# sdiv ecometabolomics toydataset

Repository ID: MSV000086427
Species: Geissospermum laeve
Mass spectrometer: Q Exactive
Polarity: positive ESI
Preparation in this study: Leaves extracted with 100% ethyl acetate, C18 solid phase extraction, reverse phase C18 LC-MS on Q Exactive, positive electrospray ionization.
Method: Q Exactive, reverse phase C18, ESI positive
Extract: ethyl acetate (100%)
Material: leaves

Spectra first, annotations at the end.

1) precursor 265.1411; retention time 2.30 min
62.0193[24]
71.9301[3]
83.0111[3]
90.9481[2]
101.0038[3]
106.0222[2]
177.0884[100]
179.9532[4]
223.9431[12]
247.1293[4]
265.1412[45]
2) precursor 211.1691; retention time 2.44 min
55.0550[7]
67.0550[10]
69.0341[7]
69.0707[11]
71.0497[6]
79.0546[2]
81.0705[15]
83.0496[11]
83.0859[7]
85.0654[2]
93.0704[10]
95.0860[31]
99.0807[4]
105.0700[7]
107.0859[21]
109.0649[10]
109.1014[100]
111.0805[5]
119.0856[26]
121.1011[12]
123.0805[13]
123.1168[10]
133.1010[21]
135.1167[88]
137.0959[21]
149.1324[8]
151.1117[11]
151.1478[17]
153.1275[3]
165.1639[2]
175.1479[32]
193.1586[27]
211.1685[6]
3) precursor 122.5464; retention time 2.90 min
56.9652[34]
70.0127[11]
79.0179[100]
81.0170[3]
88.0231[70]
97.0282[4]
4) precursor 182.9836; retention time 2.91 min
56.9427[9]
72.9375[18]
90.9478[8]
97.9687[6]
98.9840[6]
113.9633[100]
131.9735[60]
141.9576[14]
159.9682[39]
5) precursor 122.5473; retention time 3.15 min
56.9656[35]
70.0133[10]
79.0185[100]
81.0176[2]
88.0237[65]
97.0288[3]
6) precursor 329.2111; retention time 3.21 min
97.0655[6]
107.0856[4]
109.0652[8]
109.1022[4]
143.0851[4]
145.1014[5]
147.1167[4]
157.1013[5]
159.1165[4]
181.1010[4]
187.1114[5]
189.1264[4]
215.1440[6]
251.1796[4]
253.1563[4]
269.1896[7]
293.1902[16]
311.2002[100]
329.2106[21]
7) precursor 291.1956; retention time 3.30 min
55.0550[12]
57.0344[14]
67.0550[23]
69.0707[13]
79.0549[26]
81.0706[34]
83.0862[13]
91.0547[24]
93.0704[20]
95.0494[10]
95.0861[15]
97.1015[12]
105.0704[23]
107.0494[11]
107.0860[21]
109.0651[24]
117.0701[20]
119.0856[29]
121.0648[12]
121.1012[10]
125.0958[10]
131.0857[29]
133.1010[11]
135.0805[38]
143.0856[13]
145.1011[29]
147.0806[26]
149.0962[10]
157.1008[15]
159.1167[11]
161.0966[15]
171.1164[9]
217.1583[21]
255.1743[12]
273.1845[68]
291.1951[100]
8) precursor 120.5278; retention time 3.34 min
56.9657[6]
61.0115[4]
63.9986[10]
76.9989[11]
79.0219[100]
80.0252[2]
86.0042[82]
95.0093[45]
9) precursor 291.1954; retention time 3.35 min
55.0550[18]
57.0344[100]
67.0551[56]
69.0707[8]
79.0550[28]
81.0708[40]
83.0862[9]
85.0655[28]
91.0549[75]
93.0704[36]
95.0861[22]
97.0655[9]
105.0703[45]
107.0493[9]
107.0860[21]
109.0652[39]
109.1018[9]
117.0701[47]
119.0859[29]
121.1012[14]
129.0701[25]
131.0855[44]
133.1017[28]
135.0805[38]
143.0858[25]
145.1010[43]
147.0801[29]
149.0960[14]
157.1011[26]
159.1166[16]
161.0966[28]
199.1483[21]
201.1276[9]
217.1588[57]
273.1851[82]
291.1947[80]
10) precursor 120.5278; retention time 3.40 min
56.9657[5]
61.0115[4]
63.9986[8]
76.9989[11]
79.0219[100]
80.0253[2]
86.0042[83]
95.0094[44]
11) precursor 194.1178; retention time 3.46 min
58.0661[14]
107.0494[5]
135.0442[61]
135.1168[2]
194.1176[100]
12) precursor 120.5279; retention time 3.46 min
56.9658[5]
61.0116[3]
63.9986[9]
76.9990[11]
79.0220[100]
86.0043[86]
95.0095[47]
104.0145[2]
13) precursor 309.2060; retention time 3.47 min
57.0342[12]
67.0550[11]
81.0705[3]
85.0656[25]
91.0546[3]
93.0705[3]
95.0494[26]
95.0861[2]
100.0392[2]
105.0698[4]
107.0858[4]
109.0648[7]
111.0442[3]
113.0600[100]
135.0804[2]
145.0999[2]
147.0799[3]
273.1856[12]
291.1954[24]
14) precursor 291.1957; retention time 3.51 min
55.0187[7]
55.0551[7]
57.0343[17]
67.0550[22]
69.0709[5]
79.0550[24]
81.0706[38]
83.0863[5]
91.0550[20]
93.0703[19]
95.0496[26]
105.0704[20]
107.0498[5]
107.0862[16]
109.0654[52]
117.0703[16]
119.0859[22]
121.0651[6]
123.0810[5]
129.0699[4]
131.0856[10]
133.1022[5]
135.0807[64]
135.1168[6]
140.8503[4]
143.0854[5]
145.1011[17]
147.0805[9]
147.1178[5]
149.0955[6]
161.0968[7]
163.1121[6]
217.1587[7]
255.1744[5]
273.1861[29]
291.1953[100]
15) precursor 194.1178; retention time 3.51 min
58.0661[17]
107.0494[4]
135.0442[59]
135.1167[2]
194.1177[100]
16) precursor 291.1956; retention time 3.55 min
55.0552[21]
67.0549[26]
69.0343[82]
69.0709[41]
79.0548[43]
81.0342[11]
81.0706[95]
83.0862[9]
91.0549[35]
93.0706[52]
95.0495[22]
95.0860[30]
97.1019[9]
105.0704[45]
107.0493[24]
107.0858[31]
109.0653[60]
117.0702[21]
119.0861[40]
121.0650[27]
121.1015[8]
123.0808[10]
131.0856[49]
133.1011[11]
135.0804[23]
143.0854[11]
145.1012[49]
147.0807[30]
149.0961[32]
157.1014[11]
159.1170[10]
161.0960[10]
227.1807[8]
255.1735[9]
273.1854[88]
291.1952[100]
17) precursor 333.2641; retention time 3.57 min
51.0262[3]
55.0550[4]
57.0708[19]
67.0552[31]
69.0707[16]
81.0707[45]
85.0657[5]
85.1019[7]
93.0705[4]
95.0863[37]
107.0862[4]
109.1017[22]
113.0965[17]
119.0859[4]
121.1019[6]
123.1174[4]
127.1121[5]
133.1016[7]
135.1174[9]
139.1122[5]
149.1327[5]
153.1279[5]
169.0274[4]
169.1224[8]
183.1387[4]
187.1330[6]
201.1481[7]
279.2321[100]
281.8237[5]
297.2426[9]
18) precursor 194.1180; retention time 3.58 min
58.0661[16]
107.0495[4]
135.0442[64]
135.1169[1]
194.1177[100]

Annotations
1 (265.1411): Not annotated.
2 (211.1691): C13H23O2+; most likely C13H22O2 as [M+H]+. No structure assigned.
Peak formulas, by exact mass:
m/z 55.0550 C4H7+
m/z 67.0550 C5H7+
m/z 69.0341 C4H5O+
m/z 69.0707 C5H9+
m/z 71.0497 C4H7O+
m/z 81.0705 C6H9+
m/z 83.0496 C5H7O+
m/z 83.0859 C6H11+
m/z 93.0704 C7H9+
m/z 95.0860 C7H11+
m/z 99.0807 C6H11O+
m/z 105.0700 C8H9+
m/z 107.0859 C8H11+
m/z 109.0649 C7H9O+
m/z 109.1014 C8H13+
m/z 111.0805 C7H11O+
m/z 121.1011 C9H13+ loss of C4H10O2
m/z 123.0805 C8H11O+ loss of C5H12O
m/z 123.1168 C9H15+ loss of C4H8O2
m/z 133.1010 C10H13+ loss of C3H10O2
m/z 135.1167 C10H15+ loss of C3H8O2
m/z 137.0959 C9H13O+ loss of C4H10O
m/z 149.1324 C11H17+ loss of C2H6O2
m/z 151.1117 C10H15O+ loss of C3H8O
m/z 151.1478 C11H19+ loss of C2H4O2
m/z 175.1479 C13H19+ loss of 2 H2O
m/z 193.1586 C13H21O+ loss of H2O
m/z 211.1685 precursor
3 (122.5464): Unassigned.
4 (182.9836): No confident match or formula.
5 (122.5473): Not annotated.
6 (329.2111): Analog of hydroxyprogesterone (CC(=O)C1(O)CCC2C3CCC4=CC(=O)CCC4(C)C3CCC21C); mass difference -2.0157, -H2. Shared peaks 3, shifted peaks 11. So [M+H]+ of C21H28O3. The link is tentative.
Peak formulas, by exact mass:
m/z 97.0655 C6H9O+
m/z 109.0652 C7H9O+
m/z 143.0851 C11H11+
m/z 145.1014 C11H13+
m/z 157.1013 C12H13+
m/z 159.1165 C12H15+
m/z 181.1010 C14H13+
m/z 187.1114 C13H15O+
m/z 215.1440 C15H19O+
m/z 251.1796 C19H23+ loss of C2H6O3
m/z 269.1896 C19H25O+ loss of C2H4O2
m/z 293.1902 C21H25O+ loss of 2 H2O
m/z 311.2002 C21H27O2+ loss of H2O
m/z 329.2106 precursor
7 (291.1956): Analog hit: FA 18:2;O3 | [M+H-2H2O]+ | delta -2.0157 | -H2. (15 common, 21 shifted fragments) That gives C18H27O3+. Treat the relationship as a lead only.
Peak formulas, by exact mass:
m/z 55.0550 C4H7+
m/z 67.0550 C5H7+
m/z 69.0707 C5H9+
m/z 79.0549 C6H7+
m/z 81.0706 C6H9+
m/z 83.0862 C6H11+
m/z 91.0547 C7H7+
m/z 93.0704 C7H9+
m/z 95.0494 C6H7O+
m/z 95.0861 C7H11+
m/z 97.1015 C7H13+
m/z 105.0704 C8H9+
m/z 107.0494 C7H7O+
m/z 107.0860 C8H11+
m/z 109.0651 C7H9O+
m/z 117.0701 C9H9+
m/z 119.0856 C9H11+
m/z 121.0648 C8H9O+
m/z 121.1012 C9H13+
m/z 125.0958 C8H13O+
m/z 131.0857 C10H11+
m/z 133.1010 C10H13+
m/z 135.0805 C9H11O+
m/z 143.0856 C11H11+
m/z 145.1011 C11H13+
m/z 147.0806 C10H11O+
m/z 149.0962 C10H13O+
m/z 157.1008 C12H13+
m/z 159.1167 C12H15+
m/z 161.0966 C11H13O+
m/z 171.1164 C13H15+
m/z 255.1743 C18H23O+ loss of 2 H2O
m/z 273.1845 C18H25O2+ loss of H2O
m/z 291.1951 precursor
8 (120.5278): Not annotated.
9 (291.1954): Composition C18H27O3+; not identified further.
Peak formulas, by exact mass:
m/z 55.0550 C4H7+
m/z 57.0344 C3H5O+
m/z 67.0551 C5H7+
m/z 69.0707 C5H9+
m/z 79.0550 C6H7+
m/z 81.0708 C6H9+
m/z 83.0862 C6H11+
m/z 85.0655 C5H9O+
m/z 91.0549 C7H7+
m/z 93.0704 C7H9+
m/z 95.0861 C7H11+
m/z 97.0655 C6H9O+
m/z 105.0703 C8H9+
m/z 107.0493 C7H7O+
m/z 107.0860 C8H11+
m/z 109.0652 C7H9O+
m/z 109.1018 C8H13+
m/z 117.0701 C9H9+
m/z 119.0859 C9H11+
m/z 121.1012 C9H13+
m/z 129.0701 C10H9+
m/z 131.0855 C10H11+
m/z 133.1017 C10H13+
m/z 135.0805 C9H11O+
m/z 143.0858 C11H11+
m/z 145.1010 C11H13+
m/z 147.0801 C10H11O+
m/z 149.0960 C10H13O+
m/z 157.1011 C12H13+
m/z 159.1166 C12H15+
m/z 161.0966 C11H13O+
m/z 199.1483 C15H19+ loss of C3H8O3
m/z 201.1276 C14H17O+ loss of C4H10O2
m/z 217.1588 C15H21O+ loss of C3H6O2
m/z 273.1851 C18H25O2+ loss of H2O
m/z 291.1947 precursor
10 (120.5278): No confident match or formula.
11 (194.1178): C11H16NO2+; most likely C11H16NO2 as [M]+. No structure assigned.
Candidates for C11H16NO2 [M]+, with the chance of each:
(4-carboxyphenyl)methyl-trimethylazanium, C[N+](C)(C)Cc1ccc(C(=O)O)cc1, p=0.57
(3-carboxyphenyl)methyl-trimethylazanium, C[N+](C)(C)Cc1cccc(C(=O)O)c1, p=0.06
none of these, p=0.37
Peak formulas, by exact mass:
m/z 58.0661 C3H8N+
m/z 107.0494 C7H7O+ loss of C4H9NO
m/z 135.0442 C8H7O2+ loss of C3H9N
m/z 194.1176 precursor
12 (120.5279): Unknown.
13 (309.2060): Composition C18H29O4+; not identified further.
Peak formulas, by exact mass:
m/z 57.0342 C3H5O+
m/z 67.0550 C5H7+
m/z 85.0656 C5H9O+
m/z 95.0494 C6H7O+
m/z 105.0698 C8H9+
m/z 109.0648 C7H9O+
m/z 113.0600 C6H9O2+
m/z 273.1856 C18H25O2+ loss of 2 H2O
m/z 291.1954 C18H27O3+ loss of H2O
14 (291.1957): Composition C18H27O3+; not identified further.
Peak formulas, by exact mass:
m/z 55.0187 C3H3O+
m/z 55.0551 C4H7+
m/z 57.0343 C3H5O+
m/z 67.0550 C5H7+
m/z 69.0709 C5H9+
m/z 79.0550 C6H7+
m/z 81.0706 C6H9+
m/z 83.0863 C6H11+
m/z 91.0550 C7H7+
m/z 93.0703 C7H9+
m/z 95.0496 C6H7O+
m/z 105.0704 C8H9+
m/z 107.0498 C7H7O+
m/z 107.0862 C8H11+
m/z 109.0654 C7H9O+
m/z 117.0703 C9H9+
m/z 119.0859 C9H11+
m/z 121.0651 C8H9O+
m/z 123.0810 C8H11O+
m/z 129.0699 C10H9+
m/z 131.0856 C10H11+
m/z 133.1022 C10H13+
m/z 135.0807 C9H11O+
m/z 135.1168 C10H15+
m/z 143.0854 C11H11+
m/z 145.1011 C11H13+
m/z 147.0805 C10H11O+
m/z 147.1178 C11H15+
m/z 149.0955 C10H13O+
m/z 161.0968 C11H13O+
m/z 163.1121 C11H15O+
m/z 217.1587 C15H21O+ loss of C3H6O2
m/z 255.1744 C18H23O+ loss of 2 H2O
m/z 273.1861 C18H25O2+ loss of H2O
m/z 291.1953 precursor
15 (194.1178): C11H16NO2+; most likely C11H16NO2 as [M]+. No structure assigned.
Candidates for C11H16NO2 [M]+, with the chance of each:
(4-carboxyphenyl)methyl-trimethylazanium, C[N+](C)(C)Cc1ccc(C(=O)O)cc1, p=0.57
(3-carboxyphenyl)methyl-trimethylazanium, C[N+](C)(C)Cc1cccc(C(=O)O)c1, p=0.06
none of these, p=0.37
Peak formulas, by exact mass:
m/z 58.0661 C3H8N+
m/z 107.0494 C7H7O+ loss of C4H9NO
m/z 135.0442 C8H7O2+ loss of C3H9N
m/z 194.1177 precursor
16 (291.1956): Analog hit: FA 18:3;O2 | [M+H-H2O]+ | delta -2.0157 | -H2. 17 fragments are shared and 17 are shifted. Ion formula C18H27O3+. The formula is firmer than the structure.
Peak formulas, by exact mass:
m/z 55.0552 C4H7+
m/z 67.0549 C5H7+
m/z 69.0343 C4H5O+
m/z 69.0709 C5H9+
m/z 79.0548 C6H7+
m/z 81.0342 C5H5O+
m/z 81.0706 C6H9+
m/z 83.0862 C6H11+
m/z 91.0549 C7H7+
m/z 93.0706 C7H9+
m/z 95.0495 C6H7O+
m/z 95.0860 C7H11+
m/z 97.1019 C7H13+
m/z 105.0704 C8H9+
m/z 107.0493 C7H7O+
m/z 107.0858 C8H11+
m/z 109.0653 C7H9O+
m/z 117.0702 C9H9+
m/z 119.0861 C9H11+
m/z 121.0650 C8H9O+
m/z 121.1015 C9H13+
m/z 123.0808 C8H11O+
m/z 131.0856 C10H11+
m/z 133.1011 C10H13+
m/z 135.0804 C9H11O+
m/z 143.0854 C11H11+
m/z 145.1012 C11H13+
m/z 147.0807 C10H11O+
m/z 149.0961 C10H13O+
m/z 157.1014 C12H13+
m/z 159.1170 C12H15+
m/z 161.0960 C11H13O+
m/z 273.1854 C18H25O2+ loss of H2O
m/z 291.1952 precursor
17 (333.2641): Composition C18H37O5+; not identified further. Likely class: Fatty Acyls.
Peak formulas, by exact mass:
m/z 55.0550 C4H7+
m/z 57.0708 C4H9+
m/z 67.0552 C5H7+
m/z 69.0707 C5H9+
m/z 81.0707 C6H9+
m/z 85.0657 C5H9O+
m/z 85.1019 C6H13+
m/z 93.0705 C7H9+
m/z 95.0863 C7H11+
m/z 109.1017 C8H13+
m/z 113.0965 C7H13O+
m/z 119.0859 C9H11+
m/z 121.1019 C9H13+
m/z 123.1174 C9H15+
m/z 127.1121 C8H15O+
m/z 133.1016 C10H13+
m/z 135.1174 C10H15+
m/z 139.1122 C9H15O+
m/z 149.1327 C11H17+
m/z 153.1279 C10H17O+
m/z 169.1224 C10H17O2+
m/z 183.1387 C11H19O2+
m/z 187.1330 C10H19O3+
m/z 201.1481 C11H21O3+
m/z 279.2321 C18H31O2+ loss of 3 H2O
m/z 297.2426 C18H33O3+ loss of 2 H2O
18 (194.1180): C11H16NO2+; most likely C11H16NO2 as [M]+. No structure assigned.
Candidates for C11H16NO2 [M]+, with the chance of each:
(4-carboxyphenyl)methyl-trimethylazanium, C[N+](C)(C)Cc1ccc(C(=O)O)cc1, p=0.57
(3-carboxyphenyl)methyl-trimethylazanium, C[N+](C)(C)Cc1cccc(C(=O)O)c1, p=0.06
none of these, p=0.37
Peak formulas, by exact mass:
m/z 58.0661 C3H8N+
m/z 107.0495 C7H7O+ loss of C4H9NO
m/z 135.0442 C8H7O2+ loss of C3H9N
m/z 194.1177 precursor
